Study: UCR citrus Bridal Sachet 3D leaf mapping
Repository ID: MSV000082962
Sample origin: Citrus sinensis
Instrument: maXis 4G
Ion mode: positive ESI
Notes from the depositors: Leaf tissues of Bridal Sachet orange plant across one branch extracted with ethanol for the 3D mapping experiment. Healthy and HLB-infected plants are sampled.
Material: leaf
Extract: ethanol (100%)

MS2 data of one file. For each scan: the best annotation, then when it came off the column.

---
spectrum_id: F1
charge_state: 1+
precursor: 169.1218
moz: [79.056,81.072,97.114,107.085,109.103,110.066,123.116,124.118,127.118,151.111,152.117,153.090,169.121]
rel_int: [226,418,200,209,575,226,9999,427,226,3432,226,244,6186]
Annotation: Likely formula C10H16O2 ([M+H]+, ion C10H17O2+). tR 318 s.
Chance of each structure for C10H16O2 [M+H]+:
Geranic acid, CC(C)=CCCC(C)=CC(=O)O (31%)
Chrysanthemic acid, CC(C)=CC1C(C(=O)O)C1(C)C (10%)
CC1COC(=O)C2C(C)CCC12 (9%)
1,2,5,6-Tetrahydrocuminic acid, CC(C)C1=CCC(C(=O)O)CC1 (4%)
none of these (46%)
Fragment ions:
169.121: precursor
151.111: C10H15O+ (H2O lost)
123.116: C9H15+ (CH2O2 lost)

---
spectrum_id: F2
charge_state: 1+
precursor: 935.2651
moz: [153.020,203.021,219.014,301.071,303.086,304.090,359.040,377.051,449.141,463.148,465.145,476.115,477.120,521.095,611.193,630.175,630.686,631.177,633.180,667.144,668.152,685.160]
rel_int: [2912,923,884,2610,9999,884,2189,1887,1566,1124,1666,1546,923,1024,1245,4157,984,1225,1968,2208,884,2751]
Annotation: Composition C39H51O26+; not identified further. tR 167 s.
Fragment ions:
685.160: C29H33O19+
667.144: C29H31O18+
633.180: C30H33O15+
630.175: C27H34O17+•
611.193: C28H35O15+
521.095: C16H25O19+
477.120: C19H25O14+
476.115: C19H24O14+•
463.148: C37H19+
449.141: C22H25O10+
359.040: C17H11O9+
303.086: C16H15O6+
301.071: C16H13O6+

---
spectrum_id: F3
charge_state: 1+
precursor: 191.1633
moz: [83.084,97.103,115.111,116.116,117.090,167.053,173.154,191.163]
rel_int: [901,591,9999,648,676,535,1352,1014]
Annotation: Likely formula C10H22O3 ([M+H]+, ion C10H23O3+). tR 232 s.
Chance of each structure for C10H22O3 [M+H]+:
1-(1-butoxypropan-2-yloxy)propan-2-ol, CCCCOCC(C)OCC(C)O (30%)
none of these (70%)
Fragment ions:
191.163: precursor
117.090: C6H13O2+ (C4H10O lost)
115.111: C7H15O+ (C3H8O2 lost)
83.084: C6H11+

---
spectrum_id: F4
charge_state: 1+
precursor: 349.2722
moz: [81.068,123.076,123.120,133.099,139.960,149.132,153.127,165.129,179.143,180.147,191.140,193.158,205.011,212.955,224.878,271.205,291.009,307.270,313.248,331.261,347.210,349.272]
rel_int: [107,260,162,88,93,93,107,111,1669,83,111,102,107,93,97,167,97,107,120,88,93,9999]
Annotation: Composition C22H37O3+; not identified further. tR 500 s.
Fragment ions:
349.272: precursor
331.261: C22H35O2+ (H2O lost)
271.205: C19H27O+ (C3H10O2 lost)
193.158: C13H21O+
179.143: C12H19O+
153.127: C10H17O+
149.132: C11H17+

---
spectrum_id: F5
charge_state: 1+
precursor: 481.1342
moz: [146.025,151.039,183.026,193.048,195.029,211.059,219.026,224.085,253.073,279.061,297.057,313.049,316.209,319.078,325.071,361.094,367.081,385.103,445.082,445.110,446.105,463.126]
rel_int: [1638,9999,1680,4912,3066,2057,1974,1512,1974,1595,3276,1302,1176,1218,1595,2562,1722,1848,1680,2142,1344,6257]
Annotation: The ion is best explained as C21H18FN8O5+. tR 126 s.
Fragment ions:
463.126: C21H16FN8O4+ (H2O lost)
445.110: C21H15N7O5+•
319.078: C12H11N6O5+
279.061: C13H7N6O2+
253.073: C10H10FN4O3+
224.085: C15H11FN+
211.059: C10H11O5+
146.025: C5H5FNO3+

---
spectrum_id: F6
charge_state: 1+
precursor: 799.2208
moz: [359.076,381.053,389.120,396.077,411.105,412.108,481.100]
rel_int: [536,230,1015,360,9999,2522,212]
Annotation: Composition C40H40NaO16+; not identified further. Class: Flavonoids. tR 363 s.
Fragment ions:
359.076: C18H15O8+
